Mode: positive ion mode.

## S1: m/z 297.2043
> 297.203 | 199 = precursor
> 283.188 | 166 = C16H27O4+ (loss of CH2)
> 279.193 | 559 = C17H27O3+ (loss of H2O)
> 279.172 | 111
> 279.136 | 159
> 265.177 | 265 = C16H25O3+ (loss of CH4O)
> 261.183 | 106 = C17H25O2+ (loss of 2 H2O)
> 256.262 | 393
> 251.199 | 104 = C16H27O2+ (loss of CH2O2)
> 251.140 | 152
> 247.168 | 136 = C16H23O2+ (loss of CH6O2)
> 237.183 | 999 = C15H25O2+ (loss of C2H4O2)
> 237.125 | 219
> 219.173 | 186 = C15H23O+ (loss of C2H6O3)
> 209.188 | 127 = C14H25O+ (loss of C3H4O3)
> 209.131 | 121 = C16H17+ (loss of CH12O4)
> 205.121 | 142
> 195.173 | 145 = C13H23O+ (loss of C4H6O3)
> 195.115 | 105 = C15H15+ (loss of C2H14O4)
> 193.157 | 108 = C13H21O+ (loss of C4H8O3)
> 187.110 | 107
> 173.095 | 141
> 163.111 | 156 = C11H15O+ (loss of C6H14O3)
> 159.116 | 160 = C12H15+ (loss of C5H14O4)
> 153.090 | 121 = C9H13O2+ (loss of C8H16O2)
> 149.131 | 114 = C11H17+ (loss of C6H12O4)
> 149.095 | 119 = C10H13O+ (loss of C7H16O3)
> 148.038 | 144
> 145.100 | 172 = C11H13+ (loss of C6H16O4)
> 137.095 | 120 = C9H13O+ (loss of C8H16O3)
> 135.116 | 202 = C10H15+ (loss of C7H14O4)
> 135.079 | 109 = C9H11O+ (loss of C8H18O3)
> 133.100 | 141 = C10H13+ (loss of C7H16O4)
> 131.084 | 114 = C10H11+ (loss of C7H18O4)
> 123.079 | 111 = C8H11O+ (loss of C9H18O3)
> 121.100 | 214 = C9H13+ (loss of C8H16O4)
-> Composition C17H29O4+; not identified further. Estimated probability 0.98. Eluted at 527 s.

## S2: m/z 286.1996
> 269.172 | 774 = C15H25O4+ (loss of NH3)
> 268.262 | 35
> 254.209 | 28
> 254.181 | 108
> 237.147 | 82 = C14H21O3+ (loss of CH7NO)
> 236.170 | 79
> 212.199 | 21
> 195.136 | 999 = C12H19O2+ (loss of C3H9NO2)
> 193.157 | 76 = C13H21O+ (loss of C2H7NO3)
> 191.141 | 55 = C13H19O+ (loss of C2H9NO3)
> 175.147 | 30
> 167.142 | 55 = C11H19O+ (loss of C4H9NO3)
> 151.147 | 81 = C11H19+ (loss of C4H9NO4)
> 149.131 | 85 = C11H17+ (loss of C4H11NO4)
> 148.036 | 26
> 139.074 | 83 = C8H11O2+ (loss of C7H17NO2)
> 137.095 | 64 = C9H13O+ (loss of C6H15NO3)
> 135.079 | 79 = C9H11O+ (loss of C6H17NO3)
> 125.095 | 22
-> Composition C15H28NO4+; not identified further. Estimated probability 1.00. Eluted at 529 s.

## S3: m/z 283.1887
> 283.187 | 871 = precursor
> 265.178 | 999 = C16H25O3+ (loss of H2O)
> 251.162 | 155 = C15H23O3+ (loss of CH4O)
> 247.168 | 165 = C16H23O2+ (loss of 2 H2O)
> 242.282 | 263
> 237.183 | 427 = C15H25O2+ (loss of CH2O2)
> 233.152 | 200 = C15H21O2+ (loss of CH6O2)
> 223.167 | 233 = C14H23O2+ (loss of C2H4O2)
> 223.147 | 110
> 223.110 | 135
> 209.188 | 239 = C14H25O+ (loss of C2H2O3)
> 209.116 | 215 = C12H17O3+ (loss of C4H10O)
> 205.157 | 128 = C14H21O+ (loss of C2H6O3)
> 195.173 | 728 = C13H23O+ (loss of C3H4O3)
> 191.178 | 118 = C14H23+ (loss of C2H4O4)
> 187.147 | 143 = C14H19+ (loss of C2H8O4)
> 177.162 | 217 = C13H21+ (loss of C3H6O4)
> 173.131 | 126 = C13H17+ (loss of C3H10O4)
> 167.106 | 134 = C10H15O2+ (loss of C6H12O2)
> 159.115 | 149
> 153.090 | 139 = C9H13O2+ (loss of C7H14O2)
> 149.131 | 141 = C11H17+ (loss of C5H10O4)
> 149.095 | 175 = C10H13O+ (loss of C6H14O3)
> 147.115 | 109 = C11H15+ (loss of C5H12O4)
> 145.100 | 209 = C11H13+ (loss of C5H14O4)
> 139.111 | 139 = C9H15O+ (loss of C7H12O3)
> 137.131 | 110 = C10H17+ (loss of C6H10O4)
> 137.095 | 117 = C9H13O+ (loss of C7H14O3)
> 135.116 | 257 = C10H15+ (loss of C6H12O4)
> 135.079 | 121 = C9H11O+ (loss of C7H16O3)
> 133.100 | 156 = C10H13+ (loss of C6H14O4)
> 131.085 | 151 = C10H11+ (loss of C6H16O4)
> 125.059 | 164 = C7H9O2+ (loss of C9H18O2)
> 123.116 | 224 = C9H15+ (loss of C7H12O4)
> 121.100 | 343 = C9H13+ (loss of C7H14O4)
> 121.064 | 121 = C8H9O+ (loss of C8H18O3)
-> Composition C16H27O4+; not identified further. Estimated probability 0.97. May be an in-source fragment of S1. Eluted at 526 s.

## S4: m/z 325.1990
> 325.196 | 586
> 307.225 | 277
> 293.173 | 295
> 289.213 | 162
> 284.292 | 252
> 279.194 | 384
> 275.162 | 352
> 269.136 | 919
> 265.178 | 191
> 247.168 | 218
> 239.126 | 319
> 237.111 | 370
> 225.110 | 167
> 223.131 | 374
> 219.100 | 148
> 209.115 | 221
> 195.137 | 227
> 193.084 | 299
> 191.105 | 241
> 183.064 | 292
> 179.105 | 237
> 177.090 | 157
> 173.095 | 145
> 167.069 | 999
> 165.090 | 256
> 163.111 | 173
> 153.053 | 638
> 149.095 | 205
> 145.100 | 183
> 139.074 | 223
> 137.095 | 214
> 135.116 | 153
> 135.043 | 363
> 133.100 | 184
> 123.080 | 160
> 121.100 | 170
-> Not annotated. Eluted at 530 s.

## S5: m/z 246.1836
> 246.183 | 844 = precursor
> 229.157 | 999 = C16H21O+ (loss of NH3)
> 228.145 | 58
> 215.164 | 58
> 211.146 | 398 = C16H19+ (loss of H2O + NH3)
> 205.121 | 121
> 201.162 | 243 = C15H21+ (loss of CH3NO)
> 200.114 | 57
> 196.123 | 152 = C15H16+•
> 196.101 | 57
> 187.147 | 207 = C14H19+ (loss of C2H5NO)
> 187.110 | 70 = C13H15O+ (loss of C3H9N)
> 186.134 | 112
> 185.131 | 140 = C14H17+ (loss of C2H7NO)
> 183.115 | 119 = C14H15+ (loss of C2H9NO)
> 173.131 | 71 = C13H17+ (loss of C3H7NO)
> 172.119 | 81
> 171.115 | 100 = C13H15+ (loss of C3H9NO)
> 169.100 | 301 = C13H13+ (loss of C3H11NO)
> 161.131 | 122 = C12H17+ (loss of C4H7NO)
> 160.119 | 57
> 159.115 | 179 = C12H15+ (loss of C4H9NO)
> 158.103 | 95
> 157.100 | 170 = C12H13+ (loss of C4H11NO)
> 155.085 | 70
> 150.135 | 97
> 148.054 | 92
> 148.047 | 148
> 148.041 | 184
> 148.033 | 228
> 148.027 | 135
> 148.020 | 94
> 145.100 | 590 = C11H13+ (loss of C5H11NO)
> 137.095 | 66 = C9H13O+ (loss of C7H11N)
> 133.100 | 150 = C10H13+ (loss of C6H11NO)
> 131.085 | 281 = C10H11+ (loss of C6H13NO)
-> Composition C16H24NO+; not identified further. Estimated probability 0.99. Eluted at 525 s.

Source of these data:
Listed for the study as a whole: Synechococcus, environmental samples
MS platform: Orbitrap Fusion
Preparation in this study: Solid-phase extraction (PPL) of marine DOM; LC-MS/MS in positive mode on an Orbitrap Fusion.
Material: marine DOM (PPL extract)
Method: positive mode MS2, Orbitrap Fusion
Data set: DOM Interlab-LCMS 2021 - lab20
Keywords: DOM, Inter-Lab study
